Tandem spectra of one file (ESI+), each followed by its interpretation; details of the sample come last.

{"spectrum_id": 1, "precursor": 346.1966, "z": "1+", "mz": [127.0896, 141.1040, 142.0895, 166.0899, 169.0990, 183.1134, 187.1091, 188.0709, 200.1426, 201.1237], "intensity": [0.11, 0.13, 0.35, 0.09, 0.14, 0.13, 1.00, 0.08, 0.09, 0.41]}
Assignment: Likely formula C15H27N3O6 ([M+H]+, ion C15H28N3O6+). RT = 148 s.
Peak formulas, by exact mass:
  201.1237 C9H17N2O3+
  188.0709 C11H10NO2+
  187.1091 C8H15N2O3+
  183.1134 C9H15N2O2+
  169.0990 C8H13N2O2+
  141.1040 C7H13N2O+

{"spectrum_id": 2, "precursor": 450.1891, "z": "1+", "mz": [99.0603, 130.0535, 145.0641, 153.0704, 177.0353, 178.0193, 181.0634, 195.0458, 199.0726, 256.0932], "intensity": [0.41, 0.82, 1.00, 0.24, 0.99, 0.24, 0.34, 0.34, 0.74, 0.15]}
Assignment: Likely formula C18H31N3O8S ([M+H]+, ion C18H32N3O8S+). Likely class: Carboxylic acids and derivatives. RT = 171 s.
Peak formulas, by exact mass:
  256.0932 C10H14N3O5+
  199.0726 C8H11N2O4+
  181.0634 C11H7N3+•
  178.0193 C5H8NO4S+
  145.0641 C8H7N3+•
  130.0535 C8H6N2+•

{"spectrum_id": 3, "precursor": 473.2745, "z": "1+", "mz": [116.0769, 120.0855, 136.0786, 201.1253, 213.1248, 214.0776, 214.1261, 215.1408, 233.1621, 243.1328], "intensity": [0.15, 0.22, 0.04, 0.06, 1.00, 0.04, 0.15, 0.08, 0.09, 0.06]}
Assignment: Composition C25H37N4O5+; not identified further. RT = 179 s.
Peak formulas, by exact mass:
  233.1621 C9H21N4O3+
  215.1408 C10H19N2O3+
  213.1248 C10H17N2O3+
  201.1253 C9H17N2O3+

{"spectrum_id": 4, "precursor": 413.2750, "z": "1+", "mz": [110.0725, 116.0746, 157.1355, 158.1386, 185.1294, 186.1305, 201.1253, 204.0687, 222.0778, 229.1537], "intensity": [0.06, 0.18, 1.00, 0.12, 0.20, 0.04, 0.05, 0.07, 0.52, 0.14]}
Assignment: Likely formula C20H36N4O5 ([M+H]+, ion C20H37N4O5+). RT = 185 s.
Ranked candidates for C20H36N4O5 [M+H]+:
  CCC(C)C(NC(=O)C(C)N)C(=O)NC(CC(C)C)C(=O)N1CCCC1C(=O)O (in silico): 4%
  CC(C)CC(NC(=O)C(C)N)C(=O)NC(CC(C)C)C(=O)N1CCCC1C(=O)O (in silico): 3%
  CCC(C)C(NC(=O)C(C)N)C(=O)NC(C(=O)N1CCCC1C(=O)O)C(C)CC (in silico): 3%
  CCC(C)C(NC(=O)C(CC(C)C)NC(=O)C(C)N)C(=O)N1CCCC1C(=O)O (in silico): 3%
  not listed: 87%
Peak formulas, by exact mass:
  222.0778 C11H12NO4+
  201.1253 C9H17N2O3+
  185.1294 C9H17N2O2+
  157.1355 C8H17N2O+
  110.0725 C5H8N3+

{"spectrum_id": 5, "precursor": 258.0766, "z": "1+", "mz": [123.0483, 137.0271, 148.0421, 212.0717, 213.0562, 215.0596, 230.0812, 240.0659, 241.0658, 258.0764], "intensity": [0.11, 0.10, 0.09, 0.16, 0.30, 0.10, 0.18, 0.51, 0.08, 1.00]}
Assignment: Likely formula C14H11NO4 ([M+H]+, ion C14H12NO4+). RT = 195 s.
Ranked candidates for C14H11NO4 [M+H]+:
  Clitocybin A, O=C1c2cc(O)cc(O)c2CN1c1ccc(O)cc1: 15%
  not listed: 85%
Peak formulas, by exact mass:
  258.0764 precursor
  240.0659 C14H10NO3+
  230.0812 C13H12NO3+
  215.0596 C12H9NO3+•
  213.0562 C13H9O3+
  212.0717 C13H10NO2+

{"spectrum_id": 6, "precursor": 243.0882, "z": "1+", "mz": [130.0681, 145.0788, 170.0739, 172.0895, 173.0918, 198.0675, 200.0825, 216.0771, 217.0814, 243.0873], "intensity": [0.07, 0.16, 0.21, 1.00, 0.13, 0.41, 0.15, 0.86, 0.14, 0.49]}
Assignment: [M+H]+, C12H10N4O2, Cc1cc2nc3[nH]c(=O)[nH]c(=O)c3nc2cc1C, lumichrome [level 2]. RT = 199 s.
Peak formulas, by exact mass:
  243.0873 precursor
  216.0771 C11H10N3O2+
  200.0825 C11H10N3O+
  198.0675 C11H8N3O+

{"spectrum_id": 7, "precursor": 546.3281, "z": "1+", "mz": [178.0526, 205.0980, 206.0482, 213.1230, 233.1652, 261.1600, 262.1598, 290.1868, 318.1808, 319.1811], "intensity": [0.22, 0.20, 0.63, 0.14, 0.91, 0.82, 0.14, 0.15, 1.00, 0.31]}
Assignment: Likely formula C28H43N5O6 ([M+H]+, ion C28H44N5O6+). RT = 226 s.
Peak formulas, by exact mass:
  319.1811 C18H25NO4+•
  290.1868 C16H24N3O2+
  262.1598 C19H20N+
  261.1600 C15H21N2O2+
  233.1652 C14H21N2O+
  205.0980 C11H13N2O2+

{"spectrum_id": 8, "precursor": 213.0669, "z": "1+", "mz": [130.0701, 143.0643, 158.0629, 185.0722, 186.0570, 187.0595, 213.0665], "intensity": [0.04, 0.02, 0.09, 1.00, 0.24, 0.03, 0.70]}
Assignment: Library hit: 2-Amino-3H-phenoxazin-3-one; C12H8N2O2; [M+H]+; Nc1cc2nc3ccccc3oc-2cc1=O. RT = 232 s.
Peak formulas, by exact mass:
  213.0665 precursor
  186.0570 C11H8NO2+
  185.0722 C11H9N2O+

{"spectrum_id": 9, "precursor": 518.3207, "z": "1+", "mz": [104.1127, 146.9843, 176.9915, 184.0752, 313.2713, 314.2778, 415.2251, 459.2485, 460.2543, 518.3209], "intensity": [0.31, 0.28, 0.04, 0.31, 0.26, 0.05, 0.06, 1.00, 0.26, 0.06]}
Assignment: [M+Na]+ of LPC 16:0, C24H50NO7P. RT = 362 s.
Peak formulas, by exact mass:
  518.3209 precursor
  459.2485 C21H41NaO7P+
  415.2251 C19H37NaO6P+
  146.9843 C4H4O4P+

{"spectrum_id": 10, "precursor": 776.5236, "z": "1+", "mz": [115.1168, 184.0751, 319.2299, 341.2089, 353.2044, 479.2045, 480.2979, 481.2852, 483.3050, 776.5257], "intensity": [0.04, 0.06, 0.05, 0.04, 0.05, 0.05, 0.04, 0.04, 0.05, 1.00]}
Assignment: [M+H]+ of PC 36:7, C44H74NO8P (rule-based lipid annotation). RT = 366 s.
Peak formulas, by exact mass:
  776.5257 precursor
  483.3050 C30H44O3P+
  341.2089 C15H34O6P+
  319.2299 C20H31O3+
  184.0751 C5H15NO4P+

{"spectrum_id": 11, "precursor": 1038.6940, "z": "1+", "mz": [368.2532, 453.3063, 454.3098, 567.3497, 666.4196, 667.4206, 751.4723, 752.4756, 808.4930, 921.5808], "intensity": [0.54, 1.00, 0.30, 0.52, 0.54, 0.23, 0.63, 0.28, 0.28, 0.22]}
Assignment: Likely formula C50H91N11O12 ([M+H]+, ion C50H92N11O12+). RT = 374 s.
Ranked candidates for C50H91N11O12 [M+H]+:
  CCCCCCCC(=O)NC(C)(C)C(=O)NCC(=O)NC(C(=O)NC(C)(C)C(=O)NCC(=O)NCC(=O)NC(C(=O)NC(C)(C)C(=O)NCC(=O)NC(C(=O)NC(CO)CC(C)C)C(C)CC)C(C)C)C(C)C: 48%
  not listed: 52%
Peak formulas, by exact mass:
  921.5808 C44H77N10O11+

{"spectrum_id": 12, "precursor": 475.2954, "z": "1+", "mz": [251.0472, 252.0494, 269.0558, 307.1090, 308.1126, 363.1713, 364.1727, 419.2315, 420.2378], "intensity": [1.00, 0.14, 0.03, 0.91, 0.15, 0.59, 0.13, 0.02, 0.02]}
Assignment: Likely formula C28H43O4P ([M+H]+, ion C28H44O4P+). RT = 420 s.
Ranked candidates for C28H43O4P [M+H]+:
  bis(2,4-ditert-butylphenyl) hydrogen phosphate, CC(C)(C)c1ccc(OP(=O)(O)Oc2ccc(C(C)(C)C)cc2C(C)(C)C)c(C(C)(C)C)c1: 30%
  bis(2,6-ditert-butylphenyl) hydrogen phosphate, CC(C)(C)c1cccc(C(C)(C)C)c1OP(=O)(O)Oc1c(C(C)(C)C)cccc1C(C)(C)C: 7%
  CC(C)(C)CC(C)(C)c1ccc(OP(=O)(O)Oc2ccc(C(C)(C)CC(C)(C)C)cc2)cc1: 4%
  bis(3,5-ditert-butylphenyl) hydrogen phosphate, CC(C)(C)c1cc(OP(=O)(O)Oc2cc(C(C)(C)C)cc(C(C)(C)C)c2)cc(C(C)(C)C)c1: 3%
  not listed: 56%
Peak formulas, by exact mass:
  363.1713 C20H28O4P+
  307.1090 C16H20O4P+
  251.0472 C12H12O4P+

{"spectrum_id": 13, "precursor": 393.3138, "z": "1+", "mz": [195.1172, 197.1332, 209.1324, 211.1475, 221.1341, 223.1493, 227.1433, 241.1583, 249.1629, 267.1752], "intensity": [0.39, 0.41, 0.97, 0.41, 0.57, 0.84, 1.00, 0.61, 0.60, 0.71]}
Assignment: Tentative composition C28H41O+. RT = 456 s.
Peak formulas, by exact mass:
  267.1752 C19H23O+
  241.1583 C17H21O+
  227.1433 C16H19O+
  223.1493 C17H19+
  221.1341 C17H17+
  209.1324 C16H17+
  197.1332 C15H17+
  195.1172 C15H15+

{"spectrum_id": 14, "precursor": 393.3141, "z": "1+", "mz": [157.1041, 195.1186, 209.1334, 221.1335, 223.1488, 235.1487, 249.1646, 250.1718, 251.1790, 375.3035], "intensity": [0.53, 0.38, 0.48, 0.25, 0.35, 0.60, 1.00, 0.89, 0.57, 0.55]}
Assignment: Tentative composition C28H41O+. RT = 478 s.
Peak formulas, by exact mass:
  251.1790 C19H23+
  250.1718 C19H22+•
  249.1646 C19H21+
  235.1487 C18H19+
  223.1488 C17H19+
  221.1335 C17H17+
  209.1334 C16H17+
  195.1186 C15H15+

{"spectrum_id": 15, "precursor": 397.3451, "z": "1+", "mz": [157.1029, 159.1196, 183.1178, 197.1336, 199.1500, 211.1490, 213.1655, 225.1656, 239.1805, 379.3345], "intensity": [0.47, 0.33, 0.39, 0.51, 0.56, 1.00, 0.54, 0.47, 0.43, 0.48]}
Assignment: Composition C28H45O+; not identified further. Likely class: Steroids and steroid derivatives. RT = 497 s.
Peak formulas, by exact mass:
  239.1805 C18H23+
  225.1656 C17H21+
  213.1655 C16H21+
  211.1490 C16H19+
  199.1500 C15H19+
  197.1336 C15H17+
  183.1178 C14H15+
  157.1029 C12H13+

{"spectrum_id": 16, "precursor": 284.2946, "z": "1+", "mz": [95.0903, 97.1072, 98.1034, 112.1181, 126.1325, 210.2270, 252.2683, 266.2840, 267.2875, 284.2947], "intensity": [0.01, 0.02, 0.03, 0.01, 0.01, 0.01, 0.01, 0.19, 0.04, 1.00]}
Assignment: Likely formula C18H37NO ([M+H]+, ion C18H38NO+). RT = 510 s.
Ranked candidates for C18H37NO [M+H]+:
  N-octadecylidenehydroxylamine, CCCCCCCCCCCCCCCCCC=NO: 32%
  N-octadecan-2-ylidenehydroxylamine, CCCCCCCCCCCCCCCCC(C)=NO: 13%
  not listed: 55%
Peak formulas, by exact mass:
  284.2947 precursor
  266.2840 C18H36N+
  252.2683 C17H34N+

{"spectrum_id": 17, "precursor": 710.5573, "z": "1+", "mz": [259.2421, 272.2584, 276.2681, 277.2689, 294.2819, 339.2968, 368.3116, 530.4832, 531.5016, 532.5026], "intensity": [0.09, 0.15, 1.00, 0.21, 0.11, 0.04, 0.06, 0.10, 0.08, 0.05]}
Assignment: Composition C41H76NO8+; not identified further. RT = 527 s.
Peak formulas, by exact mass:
  531.5016 C32H67O5+
  530.4832 C31H64NO5+
  294.2819 C19H36NO+
  276.2681 C19H34N+
  272.2584 C16H34NO2+
  259.2421 C19H31+

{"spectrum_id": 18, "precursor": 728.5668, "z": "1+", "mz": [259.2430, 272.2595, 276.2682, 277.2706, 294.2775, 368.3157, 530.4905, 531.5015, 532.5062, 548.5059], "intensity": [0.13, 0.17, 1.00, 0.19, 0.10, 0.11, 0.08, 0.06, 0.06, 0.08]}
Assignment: [M+H]+ of HexCer 35:2;O3, C41H77NO9. RT = 528 s.
Peak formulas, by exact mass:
  548.5059 C35H66NO3+
  531.5015 C32H67O5+
  368.3157 C22H42NO3+
  276.2682 C19H34N+
  272.2595 C16H34NO2+
  259.2430 C19H31+

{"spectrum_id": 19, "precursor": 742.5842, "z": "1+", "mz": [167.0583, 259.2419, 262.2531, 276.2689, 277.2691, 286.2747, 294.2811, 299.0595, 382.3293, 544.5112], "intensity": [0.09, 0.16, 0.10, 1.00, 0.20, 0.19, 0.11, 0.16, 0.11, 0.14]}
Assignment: [M+H]+ of HexCer 36:2;O3, C42H79NO9. RT = 540 s.
Peak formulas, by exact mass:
  544.5112 C36H66NO2+
  294.2811 C19H36NO+
  286.2747 C17H36NO2+
  276.2689 C19H34N+
  262.2531 C18H32N+
  259.2419 C19H31+

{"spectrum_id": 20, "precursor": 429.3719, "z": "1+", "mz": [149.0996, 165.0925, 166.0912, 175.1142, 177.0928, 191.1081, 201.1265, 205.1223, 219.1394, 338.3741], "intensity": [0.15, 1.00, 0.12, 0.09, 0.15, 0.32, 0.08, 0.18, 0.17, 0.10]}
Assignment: Composition C29H49O2+; not identified further. RT = 545 s.
Peak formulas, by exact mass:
  219.1394 C14H19O2+
  205.1223 C13H17O2+
  191.1081 C12H15O2+
  177.0928 C11H13O2+
  165.0925 C10H13O2+

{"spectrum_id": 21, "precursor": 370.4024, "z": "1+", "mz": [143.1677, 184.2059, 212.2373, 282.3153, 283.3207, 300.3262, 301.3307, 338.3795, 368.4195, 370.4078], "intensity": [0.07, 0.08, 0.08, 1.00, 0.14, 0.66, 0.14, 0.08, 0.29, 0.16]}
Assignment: Composition C24H52NO+; not identified further. Likely class: Organonitrogen compounds. RT = 714 s.
Peak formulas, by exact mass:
  370.4078 precursor
  338.3795 C23H48N+
  300.3262 C19H42NO+
  282.3153 C19H40N+
  212.2373 C14H30N+
  184.2059 C12H26N+

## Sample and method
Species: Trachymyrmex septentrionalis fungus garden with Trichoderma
Mass spectrometer: impact
Study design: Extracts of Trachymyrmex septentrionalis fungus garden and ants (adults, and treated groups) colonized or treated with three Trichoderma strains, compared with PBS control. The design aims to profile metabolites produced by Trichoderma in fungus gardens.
Sample: extract: dichloromethane-methanol 2:1; treatment: Trichoderma sp. JKS1884; material: fungus garden
Title: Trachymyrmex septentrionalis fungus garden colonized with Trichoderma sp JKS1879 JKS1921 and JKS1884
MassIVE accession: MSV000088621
